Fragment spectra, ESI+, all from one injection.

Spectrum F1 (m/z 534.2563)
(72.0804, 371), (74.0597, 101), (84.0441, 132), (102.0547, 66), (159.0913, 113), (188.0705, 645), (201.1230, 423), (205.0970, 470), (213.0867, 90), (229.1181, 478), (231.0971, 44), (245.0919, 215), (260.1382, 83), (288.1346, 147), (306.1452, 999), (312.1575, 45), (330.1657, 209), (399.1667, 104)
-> C25H36N5O8+; most likely C25H35N5O8 as [M+H]+. No structure assigned. (p = 1.00). RT 3.6 min.
Chance of each structure for C25H35N5O8 [M+H]+: 0.15 CC(C)C(N)C(=O)NC(CCC(=O)O)C(=O)NC(C(=O)NC(Cc1c[nH]c2ccccc12)C(=O)O)C(C)O (in silico); 0.85 something else
Annotated peaks: 72.0804: C4H10N+; 74.0597: C3H8NO+; 84.0441: C4H6NO+; 102.0547: C4H8NO2+; 159.0913: C10H11N2+; 188.0705: C11H10NO2+; 201.1230: C9H17N2O3+; 205.0970: C11H13N2O2+; 213.0867: C9H13N2O4+; 229.1181: C10H17N2O4+; 231.0971: C9H15N2O5+; 245.0919: C13H13N2O3+; 260.1382: C14H18N3O2+; 288.1346: C15H18N3O3+; 306.1452: C15H20N3O4+; 330.1657: C14H24N3O6+; 399.1667: C20H23N4O5+

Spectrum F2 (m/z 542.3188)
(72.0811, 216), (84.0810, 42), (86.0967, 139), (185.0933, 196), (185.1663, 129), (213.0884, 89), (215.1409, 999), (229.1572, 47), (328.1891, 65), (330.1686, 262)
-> C25H44N5O8+; most likely C25H43N5O8 as [M+H]+. No structure assigned. Class: Polypeptides. (p = 0.99). RT 3.6 min.
Chance of each structure for C25H43N5O8 [M+H]+: 0.06 CCC(C)C(NC(=O)C(N)C(C)C)C(=O)NC(CC(=O)O)C(=O)N1CCCC1C(=O)NC(C(=O)O)C(C)C (in silico); 0.04 CC(C)CC(NC(=O)C(N)C(C)C)C(=O)NC(CC(=O)O)C(=O)N1CCCC1C(=O)NC(C(=O)O)C(C)C (in silico); 0.90 something else
Annotated peaks: 72.0811: C4H10N+; 84.0810: C5H10N+; 86.0967: C5H12N+; 215.1409: C13H17N3+•

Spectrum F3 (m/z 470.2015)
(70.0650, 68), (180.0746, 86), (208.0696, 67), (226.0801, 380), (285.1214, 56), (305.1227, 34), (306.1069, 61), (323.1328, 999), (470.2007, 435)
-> C21H29N5NaO6+; most likely C21H29N5O6 as [M+Na]+. No structure assigned. Class: Polypeptides. (p = 0.98). RT 3.4 min.
Chance of each structure for C21H29N5O6 [M+Na]+: 0.17 CC(NC(=O)C(N)CC(N)=O)C(=O)N1CCCC1C(=O)NC(Cc1ccccc1)C(=O)O (in silico); 0.06 NCC(=O)NC(CCC(N)=O)C(=O)N1CCCC1C(=O)NC(Cc1ccccc1)C(=O)O; 0.77 something else
Annotated peaks: 70.0650: C4H8N+; 180.0746: C6H11N3NaO2+; 208.0696: C7H11N3NaO3+; 226.0801: C7H13N3NaO4+; 285.1214: C14H18N2NaO3+; 323.1328: C12H20N4NaO5+; 470.2007: C21H29N5NaO6+ (precursor)

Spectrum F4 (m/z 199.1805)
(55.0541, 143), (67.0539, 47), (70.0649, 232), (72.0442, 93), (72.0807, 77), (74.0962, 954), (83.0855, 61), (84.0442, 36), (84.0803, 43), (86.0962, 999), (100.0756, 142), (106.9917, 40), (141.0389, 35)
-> Tentative composition C11H23N2O+. May be an in-source fragment. (p = 0.74). RT 3.5 min.
Annotated peaks: 55.0541: C4H7+; 67.0539: C5H7+; 70.0649: C4H8N+; 72.0442: C3H6NO+; 72.0807: C4H10N+; 74.0962: C4H12N+; 83.0855: C6H11+; 84.0803: C5H10N+; 86.0962: C5H12N+; 100.0756: C5H10NO+

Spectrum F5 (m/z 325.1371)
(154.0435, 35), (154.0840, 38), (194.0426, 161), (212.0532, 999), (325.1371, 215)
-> C13H22N2NaO6+; most likely C13H22N2O6 as [M+Na]+. No structure assigned. Class: Carboxylic acids and derivatives. (p = 0.99). RT 3.5 min.
Annotated peaks: 194.0426: C7H9NNaO4+; 212.0532: C7H11NNaO5+; 325.1371: C13H22N2NaO6+ (precursor)

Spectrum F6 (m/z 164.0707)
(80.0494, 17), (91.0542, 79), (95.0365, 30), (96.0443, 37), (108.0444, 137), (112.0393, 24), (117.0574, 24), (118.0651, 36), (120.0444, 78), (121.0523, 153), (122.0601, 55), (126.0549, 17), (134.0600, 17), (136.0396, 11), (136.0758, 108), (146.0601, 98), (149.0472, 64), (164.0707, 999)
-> The ion is C9H10NO2+. (p = 1.00). RT 3.4 min.
Annotated peaks: 80.0494: C5H6N+; 91.0542: C7H7+; 95.0365: C5H5NO+•; 96.0443: C5H6NO+; 108.0444: C6H6NO+; 112.0393: C5H6NO2+; 117.0574: C8H7N+•; 118.0651: C8H8N+; 120.0444: C7H6NO+; 121.0523: C7H7NO+•; 122.0601: C7H8NO+; 126.0549: C6H8NO2+; 134.0600: C8H8NO+; 136.0396: C7H6NO2+; 136.0758: C8H10NO+; 146.0601: C9H8NO+; 149.0472: C8H7NO2+•; 164.0707: C9H10NO2+ (precursor)

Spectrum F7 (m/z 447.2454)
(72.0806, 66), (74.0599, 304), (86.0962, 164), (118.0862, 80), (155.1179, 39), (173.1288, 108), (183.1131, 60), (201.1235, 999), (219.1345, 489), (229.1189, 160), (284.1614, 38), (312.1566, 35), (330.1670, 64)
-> C19H35N4O8+; most likely C19H34N4O8 as [M+H]+. No structure assigned. Class: Polypeptides. (p = 1.00). RT 3.6 min.
Annotated peaks: 72.0806: C4H10N+; 74.0599: C3H8NO+; 86.0962: C5H12N+; 118.0862: C5H12NO2+; 173.1288: C8H17N2O2+; 183.1131: C9H15N2O2+; 201.1235: C9H17N2O3+; 219.1345: C9H19N2O4+; 229.1189: C10H17N2O4+

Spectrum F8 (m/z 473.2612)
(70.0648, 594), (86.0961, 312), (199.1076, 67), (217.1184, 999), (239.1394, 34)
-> The ion is C21H37N4O8+. (p = 0.99). RT 3.7 min.
Annotated peaks: 70.0648: C4H8N+; 86.0961: C5H12N+; 199.1076: C9H15N2O3+; 217.1184: C9H17N2O4+

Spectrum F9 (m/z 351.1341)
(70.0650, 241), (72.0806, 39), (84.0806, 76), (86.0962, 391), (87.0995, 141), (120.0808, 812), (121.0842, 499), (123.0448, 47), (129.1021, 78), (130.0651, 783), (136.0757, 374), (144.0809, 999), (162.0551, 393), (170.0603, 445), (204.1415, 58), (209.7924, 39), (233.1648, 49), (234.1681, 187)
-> The ion is C20H19N2O4+. This ion alone may not settle the call. (p = 0.96). RT 3.5 min.
Annotated peaks: 70.0650: C4H8N+; 84.0806: C5H10N+; 120.0808: C8H10N+; 123.0448: C7H7O2+; 130.0651: C9H8N+; 136.0757: C8H10NO+; 144.0809: C10H10N+; 162.0551: C9H8NO2+; 170.0603: C11H8NO+

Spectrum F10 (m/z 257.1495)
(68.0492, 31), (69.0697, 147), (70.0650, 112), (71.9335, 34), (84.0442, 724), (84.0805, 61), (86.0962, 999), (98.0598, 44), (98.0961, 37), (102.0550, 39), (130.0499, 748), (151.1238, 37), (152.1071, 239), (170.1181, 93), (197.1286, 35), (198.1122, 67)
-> The ion is C12H21N2O4+. This ion alone may not settle the call. (p = 0.94). RT 3.5 min.
Annotated peaks: 69.0697: C5H9+; 70.0650: C4H8N+; 84.0442: C4H6NO+; 84.0805: C5H10N+; 86.0962: C5H12N+; 98.0598: C5H8NO+; 130.0499: C5H8NO3+; 152.1071: C9H14NO+; 170.1181: C9H16NO2+; 198.1122: C10H16NO3+

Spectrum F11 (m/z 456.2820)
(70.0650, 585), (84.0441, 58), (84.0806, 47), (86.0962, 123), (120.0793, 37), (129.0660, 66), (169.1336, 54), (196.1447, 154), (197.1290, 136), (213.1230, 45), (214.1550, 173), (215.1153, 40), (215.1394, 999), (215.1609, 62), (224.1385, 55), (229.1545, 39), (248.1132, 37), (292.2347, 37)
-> C21H38N5O6+; most likely C21H37N5O6 as [M+H]+. No structure assigned. (p = 0.98). RT 3.7 min.
Annotated peaks: 70.0650: C4H8N+; 84.0441: C4H6NO+; 84.0806: C5H10N+; 86.0962: C5H12N+; 129.0660: C5H9N2O2+; 169.1336: C9H17N2O+; 196.1447: C10H18N3O+; 197.1290: C10H17N2O2+; 213.1230: C10H17N2O3+; 214.1550: C10H20N3O2+; 215.1394: C10H19N2O3+; 224.1385: C11H18N3O2+

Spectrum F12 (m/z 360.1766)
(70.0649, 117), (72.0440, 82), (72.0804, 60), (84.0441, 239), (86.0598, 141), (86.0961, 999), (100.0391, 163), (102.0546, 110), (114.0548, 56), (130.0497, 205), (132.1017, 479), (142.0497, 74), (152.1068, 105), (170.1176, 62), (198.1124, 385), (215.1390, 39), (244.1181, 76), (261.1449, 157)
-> C15H26N3O7+; most likely C15H25N3O7 as [M+H]+. No structure assigned. Class: Carboxylic acids and derivatives. (p = 0.97). RT 3.5 min.
Chance of each structure for C15H25N3O7 [M+H]+: 0.12 CC(=O)NCC(=O)NC(CCC(=O)NC(CC(C)C)C(=O)O)C(=O)O (in silico); 0.88 something else
Annotated peaks: 70.0649: C4H8N+; 72.0440: C3H6NO+; 72.0804: C4H10N+; 84.0441: C4H6NO+; 86.0598: C4H8NO+; 86.0961: C5H12N+; 100.0391: C4H6NO2+; 102.0546: C4H8NO2+; 114.0548: C5H8NO2+; 130.0497: C5H8NO3+; 132.1017: C6H14NO2+; 142.0497: C6H8NO3+; 152.1068: C9H14NO+; 170.1176: C9H16NO2+; 198.1124: C10H16NO3+; 244.1181: C11H18NO5+; 261.1449: C11H21N2O5+

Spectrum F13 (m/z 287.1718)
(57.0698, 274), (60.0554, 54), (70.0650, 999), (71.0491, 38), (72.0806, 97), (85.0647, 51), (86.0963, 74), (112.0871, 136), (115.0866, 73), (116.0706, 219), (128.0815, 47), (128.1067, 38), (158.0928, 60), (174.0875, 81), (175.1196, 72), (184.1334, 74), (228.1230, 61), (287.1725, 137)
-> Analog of Arg-C5:0 (CCCCC(=O)NC(CCCNC(=N)N)C(=O)O); mass difference +27.9949, +CO. Ion C12H23N4O4+, neutral C12H22N4O4. The link is tentative. RT 3.6 min.
Annotated peaks: 57.0698: C4H9+; 70.0650: C4H8N+; 71.0491: C4H7O+; 72.0806: C4H10N+; 85.0647: C5H9O+; 112.0871: C5H10N3+; 115.0866: C5H11N2O+; 116.0706: C5H10NO2+; 158.0928: C6H12N3O2+; 175.1196: C6H15N4O2+; 184.1334: C10H18NO2+; 228.1230: C11H18NO4+; 287.1725: C12H23N4O4+ (precursor)

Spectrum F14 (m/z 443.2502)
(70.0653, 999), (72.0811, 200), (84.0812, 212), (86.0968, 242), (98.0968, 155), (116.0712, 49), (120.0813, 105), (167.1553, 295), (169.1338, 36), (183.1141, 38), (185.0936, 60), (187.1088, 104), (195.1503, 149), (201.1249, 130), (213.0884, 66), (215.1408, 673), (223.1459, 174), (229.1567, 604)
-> C20H35N4O7+; most likely C20H34N4O7 as [M+H]+. No structure assigned. (p = 0.94). RT 3.6 min.
Annotated peaks: 70.0653: C4H8N+; 72.0811: C4H10N+; 84.0812: C5H10N+; 86.0968: C5H12N+; 98.0968: C6H12N+; 116.0712: C5H10NO2+; 120.0813: C8H10N+; 201.1249: C12H15N3+•; 215.1408: C13H17N3+•; 229.1567: C14H19N3+•

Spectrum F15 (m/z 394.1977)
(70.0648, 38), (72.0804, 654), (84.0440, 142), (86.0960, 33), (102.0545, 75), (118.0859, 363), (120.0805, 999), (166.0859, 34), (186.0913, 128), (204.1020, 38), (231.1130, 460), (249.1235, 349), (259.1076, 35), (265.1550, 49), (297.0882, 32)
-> C19H28N3O6+; most likely C19H27N3O6 as [M+H]+. No structure assigned. Class: Polypeptides. (p = 1.00). RT 3.5 min.
Chance of each structure for C19H27N3O6 [M+H]+: 0.49 Glu-Phe-Val, CC(C)C(NC(=O)C(Cc1ccccc1)NC(=O)C(N)CCC(=O)O)C(=O)O; 0.51 something else
Annotated peaks: 72.0804: C4H10N+; 84.0440: C4H6NO+; 102.0545: C4H8NO2+; 118.0859: C5H12NO2+; 120.0805: C8H10N+; 186.0913: C12H12NO+; 231.1130: C13H15N2O2+; 249.1235: C13H17N2O3+; 265.1550: C14H21N2O3+

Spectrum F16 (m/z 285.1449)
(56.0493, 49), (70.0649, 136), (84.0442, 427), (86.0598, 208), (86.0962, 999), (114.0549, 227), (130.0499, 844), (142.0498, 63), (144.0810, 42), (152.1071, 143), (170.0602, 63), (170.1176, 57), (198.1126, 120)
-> The ion is C13H21N2O5+. (p = 0.93). RT 3.6 min.
Chance of each structure for C13H22N2O6 [M+H-H2O]+: 0.16 CC(=O)NC(CCC(=O)NC(CC(C)C)C(=O)O)C(=O)O (in silico); 0.84 something else
Annotated peaks: 56.0493: C3H6N+; 70.0649: C4H8N+; 84.0442: C4H6NO+; 86.0598: C4H8NO+; 86.0962: C5H12N+; 114.0549: C5H8NO2+; 130.0499: C5H8NO3+; 142.0498: C6H8NO3+; 144.0810: C10H10N+; 152.1071: C9H14NO+; 170.0602: C11H8NO+; 170.1176: C9H16NO2+; 198.1126: C10H16NO3+

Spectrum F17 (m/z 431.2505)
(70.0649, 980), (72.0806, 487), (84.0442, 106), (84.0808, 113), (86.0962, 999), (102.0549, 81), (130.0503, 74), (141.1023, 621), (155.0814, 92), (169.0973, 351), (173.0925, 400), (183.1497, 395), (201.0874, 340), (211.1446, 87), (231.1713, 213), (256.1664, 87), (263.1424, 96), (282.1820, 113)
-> C19H35N4O7+; most likely C19H34N4O7 as [M+H]+. No structure assigned. (p = 0.93). RT 3.4 min.
Annotated peaks: 70.0649: C4H8N+; 72.0806: C4H10N+; 84.0442: C4H6NO+; 84.0808: C5H10N+; 86.0962: C5H12N+; 102.0549: C4H8NO2+; 130.0503: C5H8NO3+; 141.1023: C7H13N2O+; 155.0814: C7H11N2O2+; 169.0973: C8H13N2O2+; 173.0925: C7H13N2O3+; 183.1497: C10H19N2O+; 201.0874: C8H13N2O4+; 211.1446: C11H19N2O2+; 282.1820: C14H24N3O3+

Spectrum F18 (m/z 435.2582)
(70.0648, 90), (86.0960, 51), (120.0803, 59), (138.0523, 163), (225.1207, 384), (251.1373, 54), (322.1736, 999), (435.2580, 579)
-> C20H36N4NaO5+; most likely C20H36N4O5 as [M+Na]+. No structure assigned. Class: Polypeptides. (p = 0.99). RT 3.7 min.
Annotated peaks: 70.0648: C4H8N+; 86.0960: C5H12N+; 120.0803: C8H10N+; 138.0523: C5H9NNaO2+; 225.1207: C9H18N2NaO3+; 251.1373: C11H20N2NaO3+; 322.1736: C14H25N3NaO4+; 435.2580: C20H36N4NaO5+ (precursor)

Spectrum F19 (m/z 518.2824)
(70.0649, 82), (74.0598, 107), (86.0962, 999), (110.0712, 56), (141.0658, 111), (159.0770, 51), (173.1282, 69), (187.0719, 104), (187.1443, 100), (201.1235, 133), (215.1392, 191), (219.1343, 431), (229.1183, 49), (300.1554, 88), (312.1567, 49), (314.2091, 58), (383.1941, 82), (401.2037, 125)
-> C22H40N5O9+; most likely C22H39N5O9 as [M+H]+. No structure assigned. (p = 0.96). RT 3.5 min.
Annotated peaks: 70.0649: C4H8N+; 74.0598: C3H8NO+; 86.0962: C5H12N+; 110.0712: C5H8N3+; 141.0658: C6H9N2O2+; 159.0770: C6H11N2O3+; 173.1282: C8H17N2O2+; 187.0719: C7H11N2O4+; 187.1443: C9H19N2O2+; 201.1235: C9H17N2O3+; 215.1392: C10H19N2O3+; 219.1343: C9H19N2O4+; 229.1183: C10H17N2O4+; 300.1554: C13H22N3O5+; 401.2037: C17H29N4O7+

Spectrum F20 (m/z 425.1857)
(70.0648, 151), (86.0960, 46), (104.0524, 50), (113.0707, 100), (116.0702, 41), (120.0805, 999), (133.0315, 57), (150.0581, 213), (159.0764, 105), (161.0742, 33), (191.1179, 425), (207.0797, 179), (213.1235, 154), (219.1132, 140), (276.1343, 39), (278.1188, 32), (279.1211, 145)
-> C19H29N4O5S+; most likely C19H28N4O5S as [M+H]+. No structure assigned. Class: Polypeptides. (p = 1.00). RT 3.5 min.
Chance of each structure for C19H28N4O5S [M+H]+: 0.20 CSCCC(NC(=O)CNC(=O)C(C)NC(=O)C(N)Cc1ccccc1)C(=O)O (in silico); 0.80 something else
Annotated peaks: 70.0648: C4H8N+; 86.0960: C5H12N+; 104.0524: C4H10NS+; 113.0707: C5H9N2O+; 116.0702: C5H10NO2+; 120.0805: C8H10N+; 133.0315: C5H9O2S+; 150.0581: C5H12NO2S+; 159.0764: C6H11N2O3+; 191.1179: C11H15N2O+; 213.1235: C10H17N2O3+; 219.1132: C12H15N2O2+; 279.1211: C13H17N3O4+•

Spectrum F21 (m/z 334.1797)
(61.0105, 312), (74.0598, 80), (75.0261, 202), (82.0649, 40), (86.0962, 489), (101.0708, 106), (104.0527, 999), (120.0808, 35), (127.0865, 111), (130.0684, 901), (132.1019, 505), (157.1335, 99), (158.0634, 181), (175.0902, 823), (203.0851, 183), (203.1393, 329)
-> C14H28N3O4S+; most likely C14H27N3O4S as [M+H]+. No structure assigned. Class: Carboxylic acids and derivatives. (p = 0.99). RT 3.7 min.
Chance of each structure for C14H27N3O4S [M+H]+: 0.20 Met-Ala-Leu, CSCCC(N)C(=O)NC(C)C(=O)NC(CC(C)C)C(=O)O; 0.03 Met-Ala-Ile, CCC(C)C(NC(=O)C(C)NC(=O)C(N)CCSC)C(=O)O; 0.77 something else
Annotated peaks: 61.0105: C2H5S+; 74.0598: C3H8NO+; 75.0261: C3H7S+; 82.0649: C5H8N+; 86.0962: C5H12N+; 101.0708: C4H9N2O+; 104.0527: C4H10NS+; 127.0865: C6H11N2O+; 130.0684: C6H12NS+; 132.1019: C6H14NO2+; 157.1335: C8H17N2O+; 158.0634: C7H12NOS+; 175.0902: C7H15N2OS+; 203.0851: C8H15N2O2S+; 203.1393: C9H19N2O3+

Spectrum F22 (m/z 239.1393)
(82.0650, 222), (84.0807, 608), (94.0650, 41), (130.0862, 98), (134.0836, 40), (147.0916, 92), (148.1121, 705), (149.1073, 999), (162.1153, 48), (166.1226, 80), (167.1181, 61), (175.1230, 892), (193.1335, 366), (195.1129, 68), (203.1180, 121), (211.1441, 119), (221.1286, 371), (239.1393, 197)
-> C12H19N2O3+; most likely C12H18N2O3 as [M+H]+. No structure assigned. (p = 0.90). RT 3.4 min.
Annotated peaks: 82.0650: C5H8N+; 84.0807: C5H10N+; 94.0650: C6H8N+; 130.0862: C6H12NO2+; 147.0916: C9H11N2+; 148.1121: C10H14N+; 149.1073: C9H13N2+; 166.1226: C10H16NO+; 167.1181: C9H15N2O+; 175.1230: C11H15N2+; 193.1335: C11H17N2O+; 195.1129: C10H15N2O2+; 203.1180: C12H15N2O+; 211.1441: C11H19N2O2+; 221.1286: C12H17N2O2+; 239.1393: C12H19N2O3+ (precursor)

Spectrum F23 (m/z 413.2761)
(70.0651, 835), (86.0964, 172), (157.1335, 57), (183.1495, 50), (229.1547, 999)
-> C20H37N4O5+; most likely C20H36N4O5 as [M+H]+. No structure assigned. Class: Polypeptides. (p = 0.99). RT 3.7 min.
Annotated peaks: 70.0651: C4H8N+; 86.0964: C5H12N+; 157.1335: C8H17N2O+; 183.1495: C10H19N2O+; 229.1547: C11H21N2O3+

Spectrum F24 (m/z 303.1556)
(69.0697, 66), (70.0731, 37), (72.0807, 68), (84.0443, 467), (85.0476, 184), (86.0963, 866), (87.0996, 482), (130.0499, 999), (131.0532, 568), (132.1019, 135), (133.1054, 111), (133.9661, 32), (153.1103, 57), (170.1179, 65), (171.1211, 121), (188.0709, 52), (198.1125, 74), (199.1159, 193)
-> C13H23N2O6+; most likely C13H22N2O6 as [M+H]+. No structure assigned. (p = 0.99). RT 3.5 min.
Annotated peaks: 69.0697: C5H9+; 72.0807: C4H10N+; 84.0443: C4H6NO+; 86.0963: C5H12N+; 130.0499: C5H8NO3+; 132.1019: C6H14NO2+; 170.1179: C9H16NO2+; 188.0709: C11H10NO2+; 198.1125: C10H16NO3+

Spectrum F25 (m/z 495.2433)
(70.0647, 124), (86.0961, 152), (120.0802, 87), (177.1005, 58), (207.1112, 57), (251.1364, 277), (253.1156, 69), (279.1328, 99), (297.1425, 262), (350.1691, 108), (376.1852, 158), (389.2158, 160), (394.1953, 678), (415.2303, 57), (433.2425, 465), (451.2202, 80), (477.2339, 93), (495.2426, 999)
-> C21H36N4NaO8+; most likely C21H36N4O8 as [M+Na]+. No structure assigned. This ion alone may not settle the call. (p = 0.92). RT 3.7 min.
Annotated peaks: 70.0647: C4H8N+; 86.0961: C5H12N+; 120.0802: C8H10N+; 177.1005: C8H14N2NaO+; 207.1112: C9H16N2NaO2+; 251.1364: C11H20N2NaO3+; 253.1156: C10H18N2NaO4+; 279.1328: C14H19N2O4+; 297.1425: C12H22N2NaO5+; 350.1691: C15H25N3NaO5+; 394.1953: C17H29N3NaO6+; 433.2425: C20H34N4NaO5+; 495.2426: C21H36N4NaO8+ (precursor)

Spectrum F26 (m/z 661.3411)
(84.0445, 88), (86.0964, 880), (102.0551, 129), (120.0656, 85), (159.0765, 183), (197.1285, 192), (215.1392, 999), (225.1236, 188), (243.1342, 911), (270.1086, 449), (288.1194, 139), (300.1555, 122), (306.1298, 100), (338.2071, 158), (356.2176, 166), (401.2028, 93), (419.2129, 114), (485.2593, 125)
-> C28H49N6O12+; most likely C28H48N6O12 as [M+H]+. No structure assigned. Class: Polypeptides. (p = 1.00). RT 3.5 min.
Annotated peaks: 84.0445: C4H6NO+; 86.0964: C5H12N+; 102.0551: C4H8NO2+; 120.0656: C4H10NO3+; 159.0765: C6H11N2O3+; 197.1285: C10H17N2O2+; 215.1392: C10H19N2O3+; 225.1236: C11H17N2O3+; 270.1086: C11H16N3O5+; 288.1194: C11H18N3O6+; 300.1555: C13H22N3O5+; 306.1298: C11H20N3O7+; 338.2071: C17H28N3O4+; 356.2176: C17H30N3O5+

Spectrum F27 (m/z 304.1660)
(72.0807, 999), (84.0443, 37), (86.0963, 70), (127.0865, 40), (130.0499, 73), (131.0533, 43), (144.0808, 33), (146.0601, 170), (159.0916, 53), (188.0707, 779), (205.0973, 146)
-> Formula C16H21N3O3, ion [M+H]+. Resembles Val-trp (CC(C)C(N)C(=O)NC(Cc1c[nH]c2ccccc12)C(=O)O) but not peak for peak; possibly an isomer. Compound class: Organic acids and derivatives > Carboxylic acids and derivatives. RT 3.5 min.
Annotated peaks: 72.0807: C4H10N+; 84.0443: C4H6NO+; 86.0963: C5H12N+; 127.0865: C6H11N2O+; 144.0808: C10H10N+; 146.0601: C9H8NO+; 159.0916: C10H11N2+; 188.0707: C11H10NO2+; 205.0973: C11H13N2O2+

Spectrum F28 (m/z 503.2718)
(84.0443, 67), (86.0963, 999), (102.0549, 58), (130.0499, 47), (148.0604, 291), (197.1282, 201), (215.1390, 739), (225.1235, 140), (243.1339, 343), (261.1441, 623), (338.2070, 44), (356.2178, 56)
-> C22H39N4O9+; most likely C22H38N4O9 as [M+H]+. No structure assigned. Class: Polypeptides. (p = 0.97). RT 3.5 min.
Annotated peaks: 84.0443: C4H6NO+; 86.0963: C5H12N+; 102.0549: C4H8NO2+; 130.0499: C5H8NO3+; 148.0604: C5H10NO4+; 197.1282: C10H17N2O2+; 215.1390: C10H19N2O3+; 225.1235: C11H17N2O3+; 243.1339: C11H19N2O4+; 261.1441: C11H21N2O5+; 338.2070: C17H28N3O4+; 356.2178: C17H30N3O5+

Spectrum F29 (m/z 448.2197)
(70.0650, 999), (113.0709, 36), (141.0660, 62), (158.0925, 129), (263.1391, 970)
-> C21H30N5O6+; most likely C21H29N5O6 as [M+H]+. No structure assigned. (p = 0.95). RT 3.4 min.
Chance of each structure for C21H29N5O6 [M+H]+: 0.13 CC(NC(=O)C(N)CC(N)=O)C(=O)N1CCCC1C(=O)NC(Cc1ccccc1)C(=O)O (in silico); 0.10 NCC(=O)NC(CCC(N)=O)C(=O)N1CCCC1C(=O)NC(Cc1ccccc1)C(=O)O; 0.77 something else
Annotated peaks: 70.0650: C4H8N+; 141.0660: C6H9N2O2+; 158.0925: C6H12N3O2+; 263.1391: C14H19N2O3+

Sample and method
Organism or sample type: Amycolatopsis japonicum
Mass spectrometer: Orbitrap ID-X
Preparation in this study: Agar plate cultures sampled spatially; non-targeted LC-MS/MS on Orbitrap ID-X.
Sample: setting: agar plate
Study: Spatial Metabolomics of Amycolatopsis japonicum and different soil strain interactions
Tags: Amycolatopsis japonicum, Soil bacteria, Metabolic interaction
